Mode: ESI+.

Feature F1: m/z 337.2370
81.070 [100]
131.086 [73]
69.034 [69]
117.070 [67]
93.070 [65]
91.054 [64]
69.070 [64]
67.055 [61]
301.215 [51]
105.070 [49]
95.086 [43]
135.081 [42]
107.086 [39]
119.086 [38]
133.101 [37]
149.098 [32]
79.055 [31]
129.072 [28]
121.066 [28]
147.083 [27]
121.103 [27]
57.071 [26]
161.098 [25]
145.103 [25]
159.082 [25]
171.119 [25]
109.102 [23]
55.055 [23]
The ion is C20H33O4+. (p = 1.00). Retention time: 215 s.
Fragment ions: 55.055 C4H7+ | 57.071 C4H9+ | 67.055 C5H7+ | 69.034 C4H5O+ | 69.070 C5H9+ | 79.055 C6H7+ | 81.070 C6H9+ | 91.054 C7H7+ | 93.070 C7H9+ | 95.086 C7H11+ | 105.070 C8H9+ | 107.086 C8H11+ | 109.102 C8H13+ | 117.070 C9H9+ | 119.086 C9H11+ | 121.066 C8H9O+ | 131.086 C10H11+ | 133.101 C10H13+ | 135.081 C9H11O+ | 301.215 C20H29O2+ (2 H2O lost)
Candidates for C20H32O4 [M+H]+, with the chance of each: PGB1, CCCCCC(O)C=CC1=C(CCCCCCC(=O)O)C(=O)CC1 (0.30) | CCCCCC=CCC(O)C(O)C=CC1CC1C1CCCC(=O)O1 (0.04) | none of these (0.66)

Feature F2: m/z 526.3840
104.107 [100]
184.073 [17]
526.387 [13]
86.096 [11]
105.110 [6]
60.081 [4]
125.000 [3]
The ion is C26H57NO7P+. Class: Glycerophospholipids. (p = 1.00). Retention time: 239 s.
Fragment ions: 60.081 C3H10N+ | 86.096 C5H12N+ | 104.107 C5H14NO+ | 184.073 C5H15NO4P+ | 526.387 C26H57NO7P+ (precursor)

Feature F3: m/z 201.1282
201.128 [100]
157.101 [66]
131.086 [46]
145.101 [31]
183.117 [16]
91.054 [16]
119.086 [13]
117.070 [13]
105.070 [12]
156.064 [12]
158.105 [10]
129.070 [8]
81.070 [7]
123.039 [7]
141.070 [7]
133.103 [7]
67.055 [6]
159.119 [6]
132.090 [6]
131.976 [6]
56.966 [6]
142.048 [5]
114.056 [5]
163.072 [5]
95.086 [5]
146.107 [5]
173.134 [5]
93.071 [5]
The ion is C14H17O+. (p = 0.91). Retention time: 242 s.
Fragment ions: 67.055 C5H7+ (C9H10O lost) | 81.070 C6H9+ (C8H8O lost) | 91.054 C7H7+ (C7H10O lost) | 93.071 C7H9+ (C7H8O lost) | 95.086 C7H11+ (C7H6O lost) | 105.070 C8H9+ (C6H8O lost) | 117.070 C9H9+ (C5H8O lost) | 119.086 C9H11+ (C5H6O lost) | 129.070 C10H9+ (C4H8O lost) | 131.086 C10H11+ (C4H6O lost) | 141.070 C11H9+ (C3H8O lost) | 145.101 C11H13+ (C3H4O lost) | 157.101 C12H13+ (C2H4O lost) | 183.117 C14H15+ (H2O lost) | 201.128 C14H17O+ (precursor)

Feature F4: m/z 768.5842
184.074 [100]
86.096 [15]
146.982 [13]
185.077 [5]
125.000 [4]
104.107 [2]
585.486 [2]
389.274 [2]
The ion is C44H83NO7P+. Class: Glycerophospholipids. (p = 0.96). Retention time: 245 s.
Fragment ions: 86.096 C5H12N+ | 184.074 C5H15NO4P+

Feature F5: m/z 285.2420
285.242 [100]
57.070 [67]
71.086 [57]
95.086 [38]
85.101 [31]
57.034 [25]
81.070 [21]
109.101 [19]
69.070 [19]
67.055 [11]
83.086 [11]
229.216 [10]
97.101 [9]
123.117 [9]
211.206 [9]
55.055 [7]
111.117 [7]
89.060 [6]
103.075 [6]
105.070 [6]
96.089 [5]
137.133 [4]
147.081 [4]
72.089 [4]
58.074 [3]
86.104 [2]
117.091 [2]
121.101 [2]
Ion formula probably C17H33O3+. (p = 0.80). Retention time: 258 s.
Fragment ions: 55.055 C4H7+ | 57.034 C3H5O+ | 57.070 C4H9+ | 67.055 C5H7+ | 69.070 C5H9+ | 71.086 C5H11+ | 81.070 C6H9+ | 83.086 C6H11+ | 85.101 C6H13+ | 95.086 C7H11+ (C10H22O3 lost) | 97.101 C7H13+ (C10H20O3 lost) | 103.075 C5H11O2+ (C12H22O lost) | 105.070 C8H9+ (C9H24O3 lost) | 109.101 C8H13+ (C9H20O3 lost) | 111.117 C8H15+ (C9H18O3 lost) | 123.117 C9H15+ (C8H18O3 lost) | 137.133 C10H17+ (C7H16O3 lost) | 211.206 C14H27O+ (C3H6O2 lost) | 229.216 C14H29O2+ (C3H4O lost) | 285.242 C17H33O3+ (precursor)

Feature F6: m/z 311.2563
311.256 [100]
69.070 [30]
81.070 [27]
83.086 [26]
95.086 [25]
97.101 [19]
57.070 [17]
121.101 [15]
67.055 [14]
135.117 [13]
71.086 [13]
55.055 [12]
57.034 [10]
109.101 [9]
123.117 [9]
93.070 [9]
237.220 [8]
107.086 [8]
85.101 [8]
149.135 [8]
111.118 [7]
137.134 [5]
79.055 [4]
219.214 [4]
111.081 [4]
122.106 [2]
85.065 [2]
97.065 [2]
The ion is C19H35O3+. Class: Glycerolipids. (p = 1.00). Retention time: 270 s.
Fragment ions: 55.055 C4H7+ | 57.034 C3H5O+ | 57.070 C4H9+ | 67.055 C5H7+ | 69.070 C5H9+ | 71.086 C5H11+ | 79.055 C6H7+ | 81.070 C6H9+ | 83.086 C6H11+ | 85.065 C5H9O+ | 85.101 C6H13+ | 93.070 C7H9+ | 95.086 C7H11+ | 97.065 C6H9O+ | 97.101 C7H13+ | 107.086 C8H11+ | 109.101 C8H13+ | 111.081 C7H11O+ | 121.101 C9H13+ (C10H22O3 lost) | 123.117 C9H15+ (C10H20O3 lost) | 135.117 C10H15+ (C9H20O3 lost) | 237.220 C16H29O+ (C3H6O2 lost) | 311.256 C19H35O3+ (precursor)

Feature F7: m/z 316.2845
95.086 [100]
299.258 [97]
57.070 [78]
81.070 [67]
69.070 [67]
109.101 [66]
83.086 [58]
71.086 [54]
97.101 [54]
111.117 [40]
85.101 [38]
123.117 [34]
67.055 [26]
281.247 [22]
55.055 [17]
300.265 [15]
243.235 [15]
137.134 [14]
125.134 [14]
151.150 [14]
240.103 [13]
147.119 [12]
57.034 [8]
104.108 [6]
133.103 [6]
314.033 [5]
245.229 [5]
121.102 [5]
The ion is C18H38NO3+. Class: Fatty Acyls. (p = 1.00). Retention time: 271 s.
Fragment ions: 55.055 C4H7+ | 57.034 C3H5O+ | 57.070 C4H9+ | 67.055 C5H7+ | 69.070 C5H9+ | 71.086 C5H11+ | 81.070 C6H9+ | 83.086 C6H11+ | 85.101 C6H13+ | 95.086 C7H11+ | 97.101 C7H13+ | 109.101 C8H13+ | 111.117 C8H15+ | 121.102 C9H13+ (C9H25NO3 lost) | 123.117 C9H15+ (C9H23NO3 lost) | 281.247 C18H33O2+ (H2O + NH3 lost) | 299.258 C18H35O3+ (NH3 lost)

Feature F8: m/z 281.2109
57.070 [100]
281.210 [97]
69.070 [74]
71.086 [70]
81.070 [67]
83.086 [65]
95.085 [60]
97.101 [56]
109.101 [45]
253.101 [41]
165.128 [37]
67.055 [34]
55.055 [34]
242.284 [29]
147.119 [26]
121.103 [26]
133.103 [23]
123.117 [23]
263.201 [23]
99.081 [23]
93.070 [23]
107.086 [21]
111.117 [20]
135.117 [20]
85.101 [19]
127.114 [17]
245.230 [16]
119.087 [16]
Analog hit: FA 18:2;O | [M+H-H2O]+ | delta +1.9793 | +O -CH2. That gives C17H29O3+. The link is tentative. Retention time: 271 s.
Fragment ions: 55.055 C4H7+ | 57.070 C4H9+ | 67.055 C5H7+ | 69.070 C5H9+ | 71.086 C5H11+ | 81.070 C6H9+ | 83.086 C6H11+ (C11H18O3 lost) | 93.070 C7H9+ (C10H20O3 lost) | 95.085 C7H11+ (C10H18O3 lost) | 97.101 C7H13+ (C10H16O3 lost) | 99.081 C6H11O+ (C11H18O2 lost) | 107.086 C8H11+ (C9H18O3 lost) | 109.101 C8H13+ (C9H16O3 lost) | 111.117 C8H15+ (C9H14O3 lost) | 123.117 C9H15+ (C8H14O3 lost) | 135.117 C10H15+ (C7H14O3 lost) | 165.128 C11H17O+ (C6H12O2 lost) | 263.201 C17H27O2+ (H2O lost) | 281.210 C17H29O3+ (precursor)

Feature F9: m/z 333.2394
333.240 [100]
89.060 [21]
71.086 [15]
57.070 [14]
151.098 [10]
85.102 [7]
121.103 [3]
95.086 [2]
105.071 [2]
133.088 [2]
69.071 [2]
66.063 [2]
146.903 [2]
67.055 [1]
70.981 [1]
The ion is C19H34NaO3+. This ion alone may not settle the call. (p = 0.98). Retention time: 275 s.
Fragment ions: 57.070 C4H9+ | 67.055 C5H7+ | 69.071 C5H9+ | 71.086 C5H11+ | 85.102 C6H13+ | 95.086 C7H11+ | 105.071 C8H9+ | 333.240 C19H34NaO3+ (precursor)

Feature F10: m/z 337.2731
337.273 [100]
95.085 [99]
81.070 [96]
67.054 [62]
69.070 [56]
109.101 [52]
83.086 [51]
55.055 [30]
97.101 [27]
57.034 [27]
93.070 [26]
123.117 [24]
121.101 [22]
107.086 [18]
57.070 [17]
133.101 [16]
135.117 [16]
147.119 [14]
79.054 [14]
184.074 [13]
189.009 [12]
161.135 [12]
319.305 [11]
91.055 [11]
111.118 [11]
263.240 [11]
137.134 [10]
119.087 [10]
[M+H-H2O]+ of MG 18:2, C21H38O4. (p = 0.91). Retention time: 282 s.
Fragment ions: 55.055 C4H7+ | 57.034 C3H5O+ | 57.070 C4H9+ | 67.054 C5H7+ | 69.070 C5H9+ | 79.054 C6H7+ | 81.070 C6H9+ | 83.086 C6H11+ | 91.055 C7H7+ | 93.070 C7H9+ | 95.085 C7H11+ | 97.101 C7H13+ | 107.086 C8H11+ | 109.101 C8H13+ | 111.118 C8H15+ | 121.101 C9H13+ | 123.117 C9H15+ | 133.101 C10H13+ | 135.117 C10H15+ | 337.273 C21H37O3+ (precursor)

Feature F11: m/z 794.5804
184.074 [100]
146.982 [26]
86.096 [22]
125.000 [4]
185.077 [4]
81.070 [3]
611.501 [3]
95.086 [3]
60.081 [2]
Unassigned. Retention time: 289 s.

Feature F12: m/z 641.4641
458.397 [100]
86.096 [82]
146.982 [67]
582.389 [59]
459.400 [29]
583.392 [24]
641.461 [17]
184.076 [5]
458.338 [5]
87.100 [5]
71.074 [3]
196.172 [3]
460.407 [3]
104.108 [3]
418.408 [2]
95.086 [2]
C33H67N2NaO6P+; most likely C33H67N2O6P as [M+Na]+. No structure assigned. Class: Sphingolipids. (p = 0.94). Retention time: 291 s.
Fragment ions: 86.096 C5H12N+ | 146.982 C2H5NaO4P+ | 184.076 C12H10NO+ | 582.389 C30H58NNaO6P+ (C3H9N lost) | 641.461 C33H67N2NaO6P+ (precursor)

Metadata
Sample origin: Mus musculus
Mass spectrometer: Q-Exactive
Preparation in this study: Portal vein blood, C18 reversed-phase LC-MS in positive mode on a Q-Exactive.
Medium: high-fat diet
Latitude and longitude as deposited: 32.84 N, 117.26 W
Time: 4 weeks
Genotype: LDLR knockout
Treatment: intermittent hypoxia (IHH)
Material: portal vein blood
Method: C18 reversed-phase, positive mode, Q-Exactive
Dataset: Mouse Blood Metabolites
Keywords: Mouse, Blood
MassIVE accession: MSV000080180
